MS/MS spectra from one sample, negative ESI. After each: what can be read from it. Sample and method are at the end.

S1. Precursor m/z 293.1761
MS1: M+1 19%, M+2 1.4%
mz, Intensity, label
220.1464, 18, C14H20O2-•
221.1543, 77, C14H21O2- loss of C3H4O2
236.1051, 100, C13H16O4-•
293.1760, 15, C17H25O4- (precursor)
What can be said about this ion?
The ion is C17H25O4-. RT 1.1 min. Collision energy 25.

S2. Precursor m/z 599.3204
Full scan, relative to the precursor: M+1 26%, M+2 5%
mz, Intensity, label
75.8722, 3, 
114.8547, 3, 
152.9951, 23, C3H6O5P-
241.0114, 19, C6H10O8P-
283.2643, 28, C18H35O2-
315.0482, 15, C9H16O10P-
419.2545, 5, 
504.5920, 3, 
599.3190, 100, C27H52O12P- (precursor)
Identity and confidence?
Level 3: LPI 18:0 | C27H53O12P | [M-H]-. The spectrum gives chain length, not branching or attachment site. RT 1.9 min. Collision energy 25.

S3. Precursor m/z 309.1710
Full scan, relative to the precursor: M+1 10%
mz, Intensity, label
98.9377, 6, 
99.0074, 73, 
99.9238, 8, 
104.9522, 9, 
115.9190, 12, 
162.1046, 15, C11H14O-•
167.1068, 8, C10H15O2-
179.1070, 67, C11H15O2-
180.0793, 6, 
183.1377, 10, 
208.1092, 7, 
209.1541, 84, C13H21O2-
219.1741, 39, 
223.0979, 14, C12H15O4- loss of C5H10O
237.1503, 9, C14H21O3- loss of C3H4O2
247.1697, 9, C16H23O2- loss of CH2O3
265.1816, 14, C16H25O3- loss of CO2
277.1801, 11, 
281.1744, 17, 
286.9014, 6, 
309.1715, 100, C17H25O5- (precursor)
Which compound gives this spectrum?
The ion is C17H25O5-. RT 1.0 min. Collision energy 25.

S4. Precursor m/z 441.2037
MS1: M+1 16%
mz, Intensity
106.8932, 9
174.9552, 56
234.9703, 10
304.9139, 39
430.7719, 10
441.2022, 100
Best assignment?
Not annotated. RT 3.9 min. Collision energy 25.

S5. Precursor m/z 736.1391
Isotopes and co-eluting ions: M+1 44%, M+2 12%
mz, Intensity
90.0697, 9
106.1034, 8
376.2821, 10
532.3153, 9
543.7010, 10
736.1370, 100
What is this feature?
Unknown. RT 1.5 min. Collision energy 25.

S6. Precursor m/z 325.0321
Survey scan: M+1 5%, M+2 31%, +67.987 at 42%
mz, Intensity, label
104.9527, 5, 
135.0302, 10, 
189.0572, 6, 
267.0735, 100, C10H11N4O5- loss of ClNa
325.0322, 13, C10H11ClN4NaO5- (precursor)
Identity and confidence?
The ion is C10H11ClN4NaO5-. This ion alone may not settle the call. RT 0.8 min. Collision energy 25.

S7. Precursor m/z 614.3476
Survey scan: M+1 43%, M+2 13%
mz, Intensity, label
110.0997, 42, 
191.8334, 58, 
258.3170, 45, 
329.2489, 59, C22H33O2-
554.3217, 100, 
Which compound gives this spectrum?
lysophosphatidylcholine; LPC 22:5; C30H52NO7P; [M+HCOO]-. The chain is known only by its carbons and double bonds. RT 1.5 min. Collision energy 25.

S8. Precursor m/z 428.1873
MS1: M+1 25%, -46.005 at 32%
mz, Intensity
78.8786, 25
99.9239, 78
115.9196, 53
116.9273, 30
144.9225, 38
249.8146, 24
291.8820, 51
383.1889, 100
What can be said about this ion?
Unassigned. RT 5.5 min. Collision energy 25.

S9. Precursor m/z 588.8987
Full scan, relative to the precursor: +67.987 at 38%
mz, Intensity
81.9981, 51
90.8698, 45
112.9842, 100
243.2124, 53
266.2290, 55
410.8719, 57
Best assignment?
Unassigned. RT 3.5 min. Collision energy 25.

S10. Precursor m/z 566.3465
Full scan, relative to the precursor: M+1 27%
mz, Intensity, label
87.9549, 3, 
224.0683, 7, C7H15NO5P-
281.2486, 100, C18H33O2-
356.6576, 3, 
506.3246, 58, C25H49NO7P- loss of C2H4O2
What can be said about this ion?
Lipid: LPC 18:1 (C26H52NO7P, [M+HCOO]-). Double-bond position and branching are not determined. RT 1.8 min. Collision energy 25.

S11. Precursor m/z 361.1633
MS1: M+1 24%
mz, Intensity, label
138.1513, 6, 
221.1544, 65, C14H21O2-
236.1052, 100, C13H16O4-•
293.1761, 52, C17H25O4- loss of CHNaO2
309.3860, 6, 
361.1633, 15, C18H26NaO6- (precursor)
What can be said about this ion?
Likely formula C17H26O4 ([M-H+HCOONa]-, ion C18H26NaO6-). This ion alone may not settle the call. RT 1.0 min. Collision energy 25.

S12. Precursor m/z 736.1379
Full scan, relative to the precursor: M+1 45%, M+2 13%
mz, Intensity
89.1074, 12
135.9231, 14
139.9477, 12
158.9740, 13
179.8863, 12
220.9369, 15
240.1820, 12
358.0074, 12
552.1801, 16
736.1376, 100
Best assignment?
Unknown. RT 1.4 min. Collision energy 25.

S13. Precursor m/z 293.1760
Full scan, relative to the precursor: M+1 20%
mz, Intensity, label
134.8931, 13, 
200.8593, 13, 
221.1549, 58, C14H21O2- loss of C3H4O2
236.1048, 100, C13H16O4-•
279.2518, 12, 
293.1773, 16, C17H25O4- (precursor)
Annotation?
The ion is C17H25O4-. RT 0.4 min. Collision energy 25.

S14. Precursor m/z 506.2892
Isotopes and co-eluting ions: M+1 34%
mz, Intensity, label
140.0110, 4, C2H7NO4P-
147.0651, 2, 
201.2334, 3, 
224.0686, 4, C7H15NO5P-
242.0443, 3, 
281.2486, 100, C18H33O2-
333.2352, 3, 
360.3720, 3, 
419.7041, 2, 
475.6822, 3, 
Annotation?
Likely formula C24H46NO8P ([M-H]-, ion C24H45NO8P-). RT 2.0 min. Collision energy 25.
Structure candidates for C24H46NO8P [M-H]-, most likely first: CCCCCCCCC=CCCCCCCCC(=O)OCC(COP(=O)(O)OCCN)OC=O (in silico) (15%); CCCCCCCCC=CCCCCCCCC(=O)OC(COC=O)COP(=O)(O)OCCN (in silico) (8%); something else (77%)

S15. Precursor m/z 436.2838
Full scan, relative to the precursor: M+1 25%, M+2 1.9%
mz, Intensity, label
78.9568, 6, 
86.1116, 1, 
140.0111, 11, C2H7NO4P-
177.1290, 2, C12H17O-
196.0375, 28, C5H11NO5P-
205.2399, 1, 
239.2383, 7, C16H31O-
292.0598, 1, 
375.2303, 5, C19H36O5P- loss of C2H7NO
436.2834, 100, C21H43NO6P- (precursor)
Which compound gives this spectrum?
The ion is C21H43NO6P-. Likely class: Glycerophospholipids. RT 2.1 min. Collision energy 25.

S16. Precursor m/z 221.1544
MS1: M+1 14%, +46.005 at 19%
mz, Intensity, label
99.9239, 1, 
127.0756, 1, C7H11O2- loss of C7H10
207.1383, 1, C13H19O2- loss of CH2
221.1542, 100, C14H21O2- (precursor)
Which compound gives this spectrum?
The ion is C14H21O2-. Possibly formed in the source. RT 1.0 min. Collision energy 25.

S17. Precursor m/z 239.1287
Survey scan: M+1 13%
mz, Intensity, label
99.9244, 16, 
101.0596, 5, 
154.0627, 22, C8H10O3-•
167.1433, 6, C11H19O- loss of C2O3
182.0576, 3, 
195.1385, 100, C12H19O2- loss of CO2
199.8508, 2, 
223.0280, 5, 
239.1286, 11, C13H19O4- (precursor)
Which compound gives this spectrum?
Likely formula C13H20O4 ([M-H]-, ion C13H19O4-). RT 1.1 min. Collision energy 25.
Structure candidates for C13H20O4 [M-H]-, most likely first: CC(C)CC(=O)C1=C(O)C(CC(C)C)OC1=O (7%); CC(C)(C)C(=O)C1(O)OC(=O)C=C1C(C)(C)C (in silico) (7%); something else (86%)

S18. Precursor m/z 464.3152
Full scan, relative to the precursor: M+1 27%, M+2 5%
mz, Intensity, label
78.9575, 3, 
86.0635, 2, 
140.0107, 8, 
196.0373, 23, C5H11NO5P-
221.0166, 2, 
255.2883, 2, 
267.2693, 6, C18H35O-
317.3135, 2, 
375.3344, 2, 
464.3145, 100, C23H47NO6P- (precursor)
Best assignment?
The ion is C23H47NO6P-. RT 3.0 min. Collision energy 25.

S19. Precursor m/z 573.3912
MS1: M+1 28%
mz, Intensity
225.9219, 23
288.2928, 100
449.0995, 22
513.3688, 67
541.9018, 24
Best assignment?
No confident match or formula. RT 2.4 min. Collision energy 25.

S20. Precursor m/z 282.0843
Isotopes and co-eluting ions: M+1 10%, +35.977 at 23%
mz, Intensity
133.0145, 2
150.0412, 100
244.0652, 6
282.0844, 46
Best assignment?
The ion is C10H12N5O5-. RT 0.8 min. Collision energy 25.

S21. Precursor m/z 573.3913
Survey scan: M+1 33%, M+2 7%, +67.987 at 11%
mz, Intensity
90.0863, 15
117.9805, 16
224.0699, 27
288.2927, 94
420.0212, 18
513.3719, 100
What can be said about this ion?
Unknown. RT 2.3 min. Collision energy 25.

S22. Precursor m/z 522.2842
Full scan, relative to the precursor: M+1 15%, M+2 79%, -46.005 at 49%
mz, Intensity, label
91.0031, 17, C2H3O4-
136.0715, 17, 
152.9951, 100, C3H6O5P-
254.9370, 35, 
298.2255, 22, 
340.1988, 25, 
435.2525, 47, C21H40O7P- loss of C3H5NO2
506.6720, 17, 
Identity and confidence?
The ion is C24H45NO9P-. RT 1.5 min. Collision energy 25.

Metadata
Species: Homo sapiens
Mass spectrometer: Thermo Q Exactive Orbitrap
Sample: a blank or control run
Medium: DMEM with 10% fetal bovine serum
Material: renal cancer cells
Extract: methanol-chloroform lipid extraction
Strain: RCC4
Genotype: control shRNA (shNC)
Method: negative ion mode
Title: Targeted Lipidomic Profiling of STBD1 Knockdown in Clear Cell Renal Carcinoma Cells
